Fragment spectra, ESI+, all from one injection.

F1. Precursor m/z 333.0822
S [>30%]: [230.056 [C11H8N3O3+]	72.081	273.062 [C12H9N4O4+ loss of C2H4O2]	272.066 [C13H10N3O4+ loss of CH3NO2]	219.077 [C11H11N2O3+]	315.072 [C14H11N4O5+ loss of H2O]	70.065 [C4H8N+]	290.077 [C13H12N3O5+ loss of HNCO]	86.097	187.050 [C10H7N2O2+]	229.060 [C12H9N2O3+]	173.128	84.081	201.066 [C11H9N2O2+]	129.102	201.123]
M [10-30%]: [120.081 [C8H10N+]	74.060	233.150	154.086	128.107]
W [<10%]: [246.087 [C12H12N3O3+ loss of C2HNO3]	84.044 [C4H6NO+]	149.060 [C9H9O2+]	270.052 [C13H8N3O4+ loss of CH5NO2]	158.061 [C10H8NO+]	244.071 [C12H10N3O3+ loss of C2H3NO3]	197.128	172.097	231.039 [C11H7N2O4+]	132.102	205.060 [C10H9N2O3+]	234.152	316.055 [C14H10N3O6+ loss of NH3]	143.118	110.071 [C5H8N3+]]
Call: Ion formula probably C14H13N4O6+. RT = 137 s

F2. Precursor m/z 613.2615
S [>30%]: [136.076 [C8H10NO+]	193.097 [C10H13N2O2+]	173.092 [C7H13N2O3+]	116.071 [C5H10NO2+]]
M [10-30%]: [221.092 [C11H13N2O3+]	278.113 [C13H16N3O4+]	413.181	70.065 [C4H8N+]	470.203 [C23H28N5O6+]	311.137 [C16H17N5O2+•]]
W [<10%]: [396.153	233.092 [C12H13N2O3+]	336.156	375.166	335.134	137.079	127.086 [C6H11N2O+]	498.197 [C24H28N5O7+]]
Call: Ion C29H37N6O9+, likely [M+H]+ of C29H36N6O9; structure open. Likely class: Polypeptides. RT = 144 s.
Structure candidates for C29H36N6O9 [M+H]+, most likely first: 0.09 NC(Cc1ccc(O)cc1)C(=O)NCC(=O)NCC(=O)NC(Cc1ccc(O)cc1)C(=O)NCC(=O)N1CCCC1C(=O)O (in silico) | 0.06 NCC(=O)NC(Cc1ccc(O)cc1)C(=O)NCC(=O)NC(Cc1ccc(O)cc1)C(=O)NCC(=O)N1CCCC1C(=O)O (in silico) | 0.85 not listed

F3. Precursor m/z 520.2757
S [>30%]: [203.103 [C8H15N2O4+]	70.065 [C4H8N+]	120.081 [C8H10N+]]
M [10-30%]: [350.171 [C17H24N3O5+]	143.118 [C7H15N2O+]	171.113 [C8H15N2O2+]]
W [<10%]: [72.081 [C4H10N+]	245.128 [C14H17N2O2+]	86.097 [C5H12N+]	204.106	217.133 [C13H17N2O+]	129.102 [C6H13N2O+]]
Call: Ion C25H38N5O7+, likely [M+H]+ of C25H37N5O7; structure open. Likely class: Polypeptides. RT = 158 s.
Structure candidates for C25H37N5O7 [M+H]+, most likely first: 0.14 CC(N)C(=O)NC(C(=O)NC(Cc1ccccc1)C(=O)N1CCCC1C(=O)NC(CO)C(=O)O)C(C)C (in silico) | 0.86 not listed

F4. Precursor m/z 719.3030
S [>30%]: [70.065 [C4H8N+]	136.076 [C8H10NO+]	279.134 [C14H19N2O4+]	155.081 [C7H11N2O2+]	127.087 [C6H11N2O+]]
M [10-30%]: [336.155 [C16H22N3O5+]]
W [<10%]: [86.097 [C5H12N+]	275.955	126.055 [C6H8NO2+]	60.062]
Call: The ion is C36H43N6O10+. Likely class: Polypeptides. RT = 169 s

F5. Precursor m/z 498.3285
S [>30%]: [70.065 [C4H8N+]	286.176 [C13H24N3O4+]	183.149 [C10H19N2O+]	86.097 [C5H12N+]	211.144 [C11H19N2O2+]]
M [10-30%]: [120.081 [C8H10N+]	72.081 [C4H10N+]]
W [<10%]: [84.081 [C5H10N+]	185.166	129.102 [C6H13N2O+]	126.055 [C6H8NO2+]]
Call: Ion C24H44N5O6+, likely [M+H]+ of C24H43N5O6; structure open. Likely class: Polypeptides. RT = 170 s.
Structure candidates for C24H43N5O6 [M+H]+, most likely first: 0.07 CC(C)CC(N)C(=O)NC(C(=O)N1CCCC1C(=O)NC(CC(C)C)C(=O)NCC(=O)O)C(C)C (in silico) | 0.03 CCC(C)C(N)C(=O)NC(C(=O)N1CCCC1C(=O)NC(CC(C)C)C(=O)NCC(=O)O)C(C)C (in silico) | 0.90 not listed

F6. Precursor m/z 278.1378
S [>30%]: [70.065 [C4H8N+]	130.086 [C6H12NO2+]]
M [10-30%]: [218.118 [C13H16NO2+ loss of C2H4O2]	128.071 [C6H10NO2+]	278.138 [precursor]]
W [<10%]: [131.049 [C9H7O+]	121.065 [C8H9O+]]
Call: Ion C15H20NO4+, likely [M+H]+ of C15H19NO4; structure open. Likely class: Carboxylic acids and derivatives. RT = 222 s.
Structure candidates for C15H19NO4 [M+H]+, most likely first: 0.21 COC(=O)C1CCCN1C(=O)C(O)Cc1ccccc1 (in silico) | 0.79 not listed

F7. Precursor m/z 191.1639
S [>30%]: [59.050 [C3H7O+]]
M [10-30%]: [57.070 [C4H9+]	167.977	139.982	140.030]
W [<10%]: [116.966	168.025]
Call: Ion C10H23O3+, likely [M+H]+ of C10H22O3; structure open. Likely class: Organooxygen compounds. RT = 237 s.
Structure candidates for C10H22O3 [M+H]+, most likely first: 0.21 1-(1-butoxypropan-2-yloxy)propan-2-ol, CCCCOCC(C)OCC(C)O | 0.05 3-(3-butoxypropoxy)propan-1-ol, CCCCOCCCOCCCO (in silico) | 0.04 2-(2-butoxypropoxy)propan-1-ol, CCCCOC(C)COC(C)CO | 0.70 not listed

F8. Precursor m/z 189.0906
S [>30%]: [189.091 [precursor]	133.065 [C9H9O+ loss of C3H4O]	161.096 [C11H13O+ loss of CO]	143.086 [C11H11+ loss of CH2O2]]
M [10-30%]: [88.953	166.988]
W [<10%]: [148.977	166.001	106.963	166.029	166.943]
Call: The ion is C12H13O2+. RT = 252 s

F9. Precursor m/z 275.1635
S [>30%]: [275.164 [precursor]	147.080 [C10H11O+]	229.159 [C16H21O+ loss of CH2O2]]
M [10-30%]: [173.096 [C12H13O+]	133.064 [C9H9O+]	159.080 [C11H11O+]	210.950]
W [<10%]: [109.101 [C8H13+]	107.049 [C7H7O+]	95.085 [C7H11+]	109.065 [C7H9O+]	97.065 [C6H9O+]	121.065 [C8H9O+]	64.884	83.049 [C5H7O+]	50.925	59.051]
Call: The ion is C17H23O3+. Likely class: Prenol lipids. RT = 276 s

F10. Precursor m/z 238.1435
S [>30%]: [178.123 [C11H16NO+ loss of C2H4O2]	238.144 [precursor]]
M [10-30%]: [89.060]
W [<10%]: [109.065 [C7H9O+]]
Call: Ion C13H20NO3+, likely [M+H]+ of C13H19NO3; structure open. RT = 278 s

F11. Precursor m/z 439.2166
S [>30%]: [155.070 [C8H11O3+]	59.050 [C3H7O+]	87.044 [C4H7O2+]	141.055 [C7H9O3+]	119.070 [C5H11O3+]	99.044 [C5H7O2+]]
M [10-30%]: [199.097 [C10H15O4+]	173.080 [C8H13O4+]	95.049 [C6H7O+]	125.060 [C7H9O2+]	109.028 [C6H5O2+]	217.106 [C10H17O5+]	143.070 [C7H11O3+]	81.034 [C5H5O+]]
W [<10%]: [113.060 [C6H9O2+]	127.039 [C6H7O3+]	156.073	71.050 [C4H7O+]	127.075 [C7H11O2+]	111.044 [C6H7O2+]	292.968	75.044 [C3H7O2+]	85.028 [C4H5O2+]	97.065 [C6H9O+]	102.854	81.977]
Call: Ion formula probably C19H35O11+. RT = 309 s

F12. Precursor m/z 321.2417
S [>30%]: [321.242 [precursor]	121.101 [C9H13+]	69.070 [C5H9+]	93.070 [C7H9+]	81.070 [C6H9+]]
M [10-30%]: [145.101 [C11H13+]	163.111 [C11H15O+]	79.054 [C6H7+]	107.049	139.112 [C9H15O+]	67.055 [C5H7+]	303.231 [C20H31O2+ loss of H2O]	97.065 [C6H9O+]	95.086 [C7H11+]	91.054 [C7H7+]	173.096	155.086	81.034 [C5H5O+]	119.085 [C9H11+]	55.055 [C4H7+]]
W [<10%]: [165.127 [C11H17O+]	83.049 [C5H7O+]	105.070 [C8H9+]	135.117 [C10H15+]	149.096 [C10H13O+]	95.049 [C6H7O+]	147.117 [C11H15+]	133.101 [C10H13+]	107.086 [C8H11+]	191.143 [C13H19O+]	83.086 [C6H11+]	97.101 [C7H13+]	123.117 [C9H15+]	201.126	306.739	131.085 [C10H11+]]
Call: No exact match. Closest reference: FA 18:4 ([M+H]+ 277.2162), shifted by +44.0262 (+C2H4O). Likely C20H32O3, observed as [M+H]+. The scaffold is a hypothesis. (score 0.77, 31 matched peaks). RT = 347 s

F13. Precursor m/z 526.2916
S [>30%]: [385.274 [C25H37O3+]]
M [10-30%]: [67.055 [C5H7+]	79.054 [C6H7+]	93.070 [C7H9+]	95.085 [C7H11+]	107.085 [C8H11+]	91.054 [C7H7+]	119.085 [C9H11+]	81.070 [C6H9+]]
W [<10%]: [131.086 [C10H11+]	386.275	487.034	232.852	474.694	88.095	117.070 [C9H9+]	108.076]
Call: lysophosphatidylethanolamine; LPE 22:6; C27H44NO7P; [M+H]+. RT = 354 s

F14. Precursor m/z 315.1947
S [>30%]: [187.112 [C13H15O+]	315.195 [precursor]]
M [10-30%]: [149.060]
W [<10%]: [199.111 [C14H15O+]	269.190 [C19H25O+ loss of CH2O2]	188.115	227.143 [C16H19O+ loss of C4H8O2]	147.080 [C10H11O+]	213.127 [C15H17O+]]
Call: Neutral formula C20H26O3 ([M+H]+); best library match 1,4a-dimethyl-9-oxo-7-propan-2-yl-3,4,10,10a-tetrahydro-2H-phenanthrene-1-carboxylic acid, SMILES CC(C)c1ccc2c(c1)C(=O)CC1C(C)(C(=O)O)CCCC21C. Class: Prenol lipids. RT = 358 s

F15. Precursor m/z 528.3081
S [>30%]: [387.289 [C25H39O3+]]
M [10-30%]: [93.070 [C7H9+]	67.055 [C5H7+]	81.070 [C6H9+]	105.070 [C8H9+]	79.054 [C6H7+]	91.054 [C7H7+]]
W [<10%]: [95.086 [C7H11+]	131.086 [C10H11+]	107.085 [C8H11+]	500.457	291.846	173.953	219.967	225.002	146.851	60.987	58.033]
Call: Level 3: LPE 22:5 | C27H46NO7P | [M+H]+. RT = 362 s

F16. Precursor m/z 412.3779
S [>30%]: [412.378 [precursor]	312.289 [C19H38NO2+]	255.232 [C16H31O2+]]
M [10-30%]: [102.091 [C5H12NO+]	62.060 [C2H8NO+]	272.258 [C16H34NO2+]]
W [<10%]: [85.065 [C5H9O+]	313.292	123.117 [C9H15+]	256.236	57.070 [C4H9+]	81.070 [C6H9+]]
Call: Ion C25H50NO3+, likely [M+H]+ of C25H49NO3; structure open. Likely class: Fatty Acyls. RT = 372 s.
Structure candidates for C25H49NO3 [M+H]+, most likely first: 0.18 CCCCCCCCCCCCCC(=O)OCCN1C(C)(C)CC(O)CC1(C)C (in silico) | 0.82 not listed

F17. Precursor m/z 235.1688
S [>30%]: [235.169 [precursor]]
M [10-30%]: [179.107 [C11H15O2+ loss of C4H8]	57.070 [C4H9+]]
W [<10%]: [59.050 [C3H7O+]	87.044 [C4H7O2+]]
Call: The ion is C15H23O2+. RT = 372 s

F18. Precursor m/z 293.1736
S [>30%]: [293.174 [precursor]	237.112 [C13H17O4+ loss of C4H8]	209.117 [C12H17O3+ loss of C5H8O]]
M [10-30%]: [181.049 [C9H9O4+]	57.070 [C4H9+]	153.055 [C8H9O3+]	191.106 [C12H15O2+]]
W [<10%]: [219.102 [C13H15O3+ loss of C4H10O]	251.128 [C14H19O4+ loss of C3H6]	238.115	111.044 [C6H7O2+]]
Call: The ion is C17H25O4+. RT = 383 s

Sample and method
Source: Homo sapiens
MS platform: Q Exactive
Study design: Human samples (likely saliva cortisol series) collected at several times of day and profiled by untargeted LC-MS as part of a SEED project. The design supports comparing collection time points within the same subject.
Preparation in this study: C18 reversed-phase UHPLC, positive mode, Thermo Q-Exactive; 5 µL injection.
Time: waking
Method: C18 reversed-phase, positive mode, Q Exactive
Dataset: SEED - - part 1 Jan 2018
